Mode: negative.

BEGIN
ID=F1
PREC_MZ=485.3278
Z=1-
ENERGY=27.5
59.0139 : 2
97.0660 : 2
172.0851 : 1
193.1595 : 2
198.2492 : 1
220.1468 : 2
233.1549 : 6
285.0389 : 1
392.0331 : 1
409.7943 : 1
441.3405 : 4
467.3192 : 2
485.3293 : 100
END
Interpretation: Ion formula C30H45O5-; adduct and structure open. (p = 0.99).
Ranked candidates for C30H46O5 [M-H]-: 0.11 CC1(C)C=C2C3CCC4C5(C)CCC(O)C(C)(C)C5CCC4(C)C3(C(=O)O)CCC2(C(=O)O)CC1 | 0.05 CC1(C(=O)O)CCC2(C(=O)O)CCC3(C)C(=CCC4C5(C)CCC(O)C(C)(C)C5CCC43C)C2C1 | 0.84 something else

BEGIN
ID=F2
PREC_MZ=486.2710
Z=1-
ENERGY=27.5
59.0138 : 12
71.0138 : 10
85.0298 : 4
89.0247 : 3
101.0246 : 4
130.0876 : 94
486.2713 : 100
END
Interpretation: Ion formula C24H40NO9-; adduct and structure open. Class: Carboxylic acids and derivatives. (p = 0.99).

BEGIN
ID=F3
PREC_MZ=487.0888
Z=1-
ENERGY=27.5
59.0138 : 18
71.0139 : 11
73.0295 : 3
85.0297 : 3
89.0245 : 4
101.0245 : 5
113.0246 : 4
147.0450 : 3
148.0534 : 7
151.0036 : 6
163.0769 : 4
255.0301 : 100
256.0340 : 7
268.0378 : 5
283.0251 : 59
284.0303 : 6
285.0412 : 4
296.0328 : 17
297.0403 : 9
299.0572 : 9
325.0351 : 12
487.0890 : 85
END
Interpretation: Likely formula C23H20O12 ([M-H]-, ion C23H19O12-). (p = 0.91).

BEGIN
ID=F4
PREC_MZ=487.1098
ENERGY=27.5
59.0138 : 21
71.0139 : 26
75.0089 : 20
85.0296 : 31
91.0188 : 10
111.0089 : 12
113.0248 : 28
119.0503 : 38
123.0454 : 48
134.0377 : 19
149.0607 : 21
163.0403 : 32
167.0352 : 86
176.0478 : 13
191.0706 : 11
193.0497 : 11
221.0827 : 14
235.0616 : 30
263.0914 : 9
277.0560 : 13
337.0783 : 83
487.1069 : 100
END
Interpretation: Unassigned.

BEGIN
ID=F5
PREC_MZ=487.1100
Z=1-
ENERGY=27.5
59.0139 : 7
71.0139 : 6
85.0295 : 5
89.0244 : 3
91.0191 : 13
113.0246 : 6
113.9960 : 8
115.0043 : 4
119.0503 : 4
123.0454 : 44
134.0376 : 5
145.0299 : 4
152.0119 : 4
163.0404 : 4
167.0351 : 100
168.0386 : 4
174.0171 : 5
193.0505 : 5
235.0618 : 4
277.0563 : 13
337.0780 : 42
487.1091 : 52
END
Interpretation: Ion formula C20H23O14-; adduct and structure open. (p = 0.96).

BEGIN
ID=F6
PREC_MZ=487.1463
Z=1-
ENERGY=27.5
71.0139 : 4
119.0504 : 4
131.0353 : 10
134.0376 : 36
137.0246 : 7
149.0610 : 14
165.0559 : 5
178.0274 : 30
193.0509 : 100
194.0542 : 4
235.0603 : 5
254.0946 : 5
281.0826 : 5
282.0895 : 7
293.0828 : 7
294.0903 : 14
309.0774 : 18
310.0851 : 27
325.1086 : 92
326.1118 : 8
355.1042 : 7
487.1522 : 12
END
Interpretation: Likely formula C21H28O13 ([M-H]-, ion C21H27O13-). (p = 0.97).
Ranked candidates for C21H28O13 [M-H]-: 0.22 COc1cc(C=CC(=O)O)ccc1OC1OC(CO)C(O)C(O)C1OC1OCC(O)(CO)C1O | 0.78 something else

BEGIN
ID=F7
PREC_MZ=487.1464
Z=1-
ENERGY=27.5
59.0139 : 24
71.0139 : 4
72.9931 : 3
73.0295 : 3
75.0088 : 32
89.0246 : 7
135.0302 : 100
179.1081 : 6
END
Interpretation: Best formula C21H28O13 as [M-H]-; not identified further.

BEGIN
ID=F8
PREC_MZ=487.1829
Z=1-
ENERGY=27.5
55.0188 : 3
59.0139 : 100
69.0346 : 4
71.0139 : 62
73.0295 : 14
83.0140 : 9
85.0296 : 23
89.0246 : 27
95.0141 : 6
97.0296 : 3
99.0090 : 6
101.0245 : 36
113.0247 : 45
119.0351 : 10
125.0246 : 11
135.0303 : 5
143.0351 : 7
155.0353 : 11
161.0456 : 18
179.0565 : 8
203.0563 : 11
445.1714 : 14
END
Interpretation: Ion formula C22H31O12-; adduct and structure open. (p = 1.00).

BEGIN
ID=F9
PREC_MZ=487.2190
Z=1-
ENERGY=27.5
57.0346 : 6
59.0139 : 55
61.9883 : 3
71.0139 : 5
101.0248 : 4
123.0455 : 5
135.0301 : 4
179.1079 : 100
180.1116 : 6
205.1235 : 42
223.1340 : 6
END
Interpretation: Level 4: C23H36O11 | [M-H]-.

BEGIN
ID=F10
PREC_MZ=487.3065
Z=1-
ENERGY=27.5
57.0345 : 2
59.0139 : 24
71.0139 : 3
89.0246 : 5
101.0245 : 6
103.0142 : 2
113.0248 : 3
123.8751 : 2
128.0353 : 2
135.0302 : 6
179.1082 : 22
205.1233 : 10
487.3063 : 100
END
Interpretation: Ion formula probably C29H43O6-. (p = 0.76).

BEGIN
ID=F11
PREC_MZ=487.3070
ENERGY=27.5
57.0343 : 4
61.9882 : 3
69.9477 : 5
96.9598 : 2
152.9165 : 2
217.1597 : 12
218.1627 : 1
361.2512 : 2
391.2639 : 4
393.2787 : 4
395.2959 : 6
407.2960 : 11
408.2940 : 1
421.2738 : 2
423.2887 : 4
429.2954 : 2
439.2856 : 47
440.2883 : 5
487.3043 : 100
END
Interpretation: Unknown.

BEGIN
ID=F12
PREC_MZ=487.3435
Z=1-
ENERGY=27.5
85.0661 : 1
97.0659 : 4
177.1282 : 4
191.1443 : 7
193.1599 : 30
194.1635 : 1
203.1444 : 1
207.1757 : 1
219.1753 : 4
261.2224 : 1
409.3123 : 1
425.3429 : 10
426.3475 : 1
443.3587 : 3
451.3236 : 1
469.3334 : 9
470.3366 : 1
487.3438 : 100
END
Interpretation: Ion formula C30H47O5-; adduct and structure open. (p = 1.00).

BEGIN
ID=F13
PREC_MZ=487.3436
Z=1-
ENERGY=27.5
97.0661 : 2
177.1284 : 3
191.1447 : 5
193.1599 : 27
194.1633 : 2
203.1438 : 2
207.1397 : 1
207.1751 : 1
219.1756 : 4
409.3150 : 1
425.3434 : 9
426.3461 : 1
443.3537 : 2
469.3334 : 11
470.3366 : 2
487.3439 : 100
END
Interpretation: Ion formula C30H47O5-; adduct and structure open. (p = 1.00).

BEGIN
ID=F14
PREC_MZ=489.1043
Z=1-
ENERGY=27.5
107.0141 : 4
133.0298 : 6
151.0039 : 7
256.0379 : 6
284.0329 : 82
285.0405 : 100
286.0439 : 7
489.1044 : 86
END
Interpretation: Likely formula C23H22O12 ([M-H]-, ion C23H21O12-). Class: Flavonoids. (p = 1.00).

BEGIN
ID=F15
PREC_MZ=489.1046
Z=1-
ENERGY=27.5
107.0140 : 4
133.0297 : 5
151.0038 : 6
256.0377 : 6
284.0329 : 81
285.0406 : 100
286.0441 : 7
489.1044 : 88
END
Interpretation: Likely formula C23H22O12 ([M-H]-, ion C23H21O12-). Class: Flavonoids. (p = 1.00).

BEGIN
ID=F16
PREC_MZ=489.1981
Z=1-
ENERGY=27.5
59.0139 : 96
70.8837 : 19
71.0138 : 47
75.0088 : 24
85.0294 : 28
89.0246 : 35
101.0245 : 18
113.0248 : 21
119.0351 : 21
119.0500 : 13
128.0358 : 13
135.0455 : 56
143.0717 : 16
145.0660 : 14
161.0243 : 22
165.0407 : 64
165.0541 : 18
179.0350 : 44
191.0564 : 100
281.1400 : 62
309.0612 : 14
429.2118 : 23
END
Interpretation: Ion formula C22H33O12-; adduct and structure open. (p = 0.97).

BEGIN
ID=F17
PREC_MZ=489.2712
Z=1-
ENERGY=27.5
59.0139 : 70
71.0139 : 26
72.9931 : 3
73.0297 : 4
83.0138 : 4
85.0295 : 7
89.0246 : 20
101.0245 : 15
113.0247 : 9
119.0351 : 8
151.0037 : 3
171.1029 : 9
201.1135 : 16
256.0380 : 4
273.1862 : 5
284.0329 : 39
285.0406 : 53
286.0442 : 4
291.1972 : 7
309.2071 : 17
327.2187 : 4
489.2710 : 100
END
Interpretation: Likely formula C24H42O10 ([M-H]-, ion C24H41O10-). Class: Fatty Acyls. (p = 0.93).
Ranked candidates for C24H42O10 [M-H]-: 0.12 CCC=CCC(OC1OC(CO)C(O)C(O)C1O)C(O)C=CC(O)CCCCCCCC(=O)O (in silico) | 0.88 something else

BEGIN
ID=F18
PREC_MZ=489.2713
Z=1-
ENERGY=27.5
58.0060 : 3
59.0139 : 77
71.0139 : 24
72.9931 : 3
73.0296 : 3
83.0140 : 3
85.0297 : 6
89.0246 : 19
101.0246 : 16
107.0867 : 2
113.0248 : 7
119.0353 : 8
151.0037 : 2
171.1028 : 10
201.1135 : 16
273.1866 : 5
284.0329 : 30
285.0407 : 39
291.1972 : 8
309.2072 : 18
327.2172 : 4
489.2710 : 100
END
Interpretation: Likely formula C24H42O10 ([M-H]-, ion C24H41O10-). Class: Fatty Acyls. (p = 0.94).
Ranked candidates for C24H42O10 [M-H]-: 0.12 CCC=CCC(OC1OC(CO)C(O)C(O)C1O)C(O)C=CC(O)CCCCCCCC(=O)O (in silico) | 0.88 something else

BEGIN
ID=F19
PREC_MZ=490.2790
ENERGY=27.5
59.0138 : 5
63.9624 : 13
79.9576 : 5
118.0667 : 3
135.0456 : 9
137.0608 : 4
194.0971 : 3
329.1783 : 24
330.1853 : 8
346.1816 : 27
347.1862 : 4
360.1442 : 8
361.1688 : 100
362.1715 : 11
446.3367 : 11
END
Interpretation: No confident match or formula.

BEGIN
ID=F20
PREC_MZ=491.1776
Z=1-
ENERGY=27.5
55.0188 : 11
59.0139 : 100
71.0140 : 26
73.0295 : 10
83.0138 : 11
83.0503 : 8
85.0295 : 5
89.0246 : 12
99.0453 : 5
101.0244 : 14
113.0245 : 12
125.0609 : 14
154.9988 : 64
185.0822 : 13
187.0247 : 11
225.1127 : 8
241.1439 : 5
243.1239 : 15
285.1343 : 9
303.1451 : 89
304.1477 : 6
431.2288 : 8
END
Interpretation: Ion formula C21H31O13-; adduct and structure open. (p = 0.99).

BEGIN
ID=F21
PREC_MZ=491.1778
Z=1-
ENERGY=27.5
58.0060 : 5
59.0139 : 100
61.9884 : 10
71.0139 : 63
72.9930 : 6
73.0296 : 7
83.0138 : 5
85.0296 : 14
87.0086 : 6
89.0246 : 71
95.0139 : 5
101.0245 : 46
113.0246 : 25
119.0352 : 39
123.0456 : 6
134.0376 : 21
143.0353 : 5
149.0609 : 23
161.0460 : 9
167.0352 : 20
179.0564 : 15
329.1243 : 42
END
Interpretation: Ion formula C21H31O13-; adduct and structure open. Class: Organooxygen compounds. (p = 1.00).

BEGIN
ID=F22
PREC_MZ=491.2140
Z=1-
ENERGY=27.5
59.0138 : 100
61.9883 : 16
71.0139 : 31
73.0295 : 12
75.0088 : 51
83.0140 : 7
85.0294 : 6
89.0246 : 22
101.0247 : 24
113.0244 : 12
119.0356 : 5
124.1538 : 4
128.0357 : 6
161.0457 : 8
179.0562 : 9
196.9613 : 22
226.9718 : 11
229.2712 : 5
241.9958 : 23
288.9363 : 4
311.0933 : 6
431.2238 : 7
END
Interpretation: Ion formula C22H35O12-; adduct and structure open. (p = 0.99).

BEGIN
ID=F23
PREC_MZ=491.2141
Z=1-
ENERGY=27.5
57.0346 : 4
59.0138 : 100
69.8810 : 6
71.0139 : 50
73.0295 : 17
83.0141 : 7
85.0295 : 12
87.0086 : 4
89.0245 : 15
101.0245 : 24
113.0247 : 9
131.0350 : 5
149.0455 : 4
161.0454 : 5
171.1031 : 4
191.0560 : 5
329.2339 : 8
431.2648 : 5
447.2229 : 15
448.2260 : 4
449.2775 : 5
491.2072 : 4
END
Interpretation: Likely formula C22H36O12 ([M-H]-, ion C22H35O12-). Class: Prenol lipids. (p = 0.92).

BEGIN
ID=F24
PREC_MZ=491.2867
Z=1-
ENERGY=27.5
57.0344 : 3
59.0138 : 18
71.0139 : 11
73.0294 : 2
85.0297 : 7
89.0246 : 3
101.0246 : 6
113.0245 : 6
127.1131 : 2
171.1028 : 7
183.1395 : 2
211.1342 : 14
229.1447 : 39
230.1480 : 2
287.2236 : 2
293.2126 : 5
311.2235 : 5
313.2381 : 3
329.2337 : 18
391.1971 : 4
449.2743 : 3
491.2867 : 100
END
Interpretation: Likely formula C24H44O10 ([M-H]-, ion C24H43O10-). Class: Fatty Acyls. (p = 0.98).
Ranked candidates for C24H44O10 [M-H]-: 0.11 CCCCCC(O)C(C=CC(O)CCCCCCCC(=O)O)OC1OC(CO)C(O)C(O)C1O (in silico) | 0.89 something else

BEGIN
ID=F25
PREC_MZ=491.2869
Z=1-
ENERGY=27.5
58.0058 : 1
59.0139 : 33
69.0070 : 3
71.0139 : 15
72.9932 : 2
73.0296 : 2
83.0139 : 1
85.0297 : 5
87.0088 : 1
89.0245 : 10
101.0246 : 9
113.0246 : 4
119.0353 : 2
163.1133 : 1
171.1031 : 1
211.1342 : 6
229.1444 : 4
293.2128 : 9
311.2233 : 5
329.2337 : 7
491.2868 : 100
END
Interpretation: Likely formula C24H44O10 ([M-H]-, ion C24H43O10-). Class: Fatty Acyls. (p = 0.99).

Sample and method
Species named by the depositors: Platycodon grandiflorus
Instrument: Q Exactive
Dataset: Reference metabolome of Platycodon grandiflorus, several tissues, redundant spectra removed
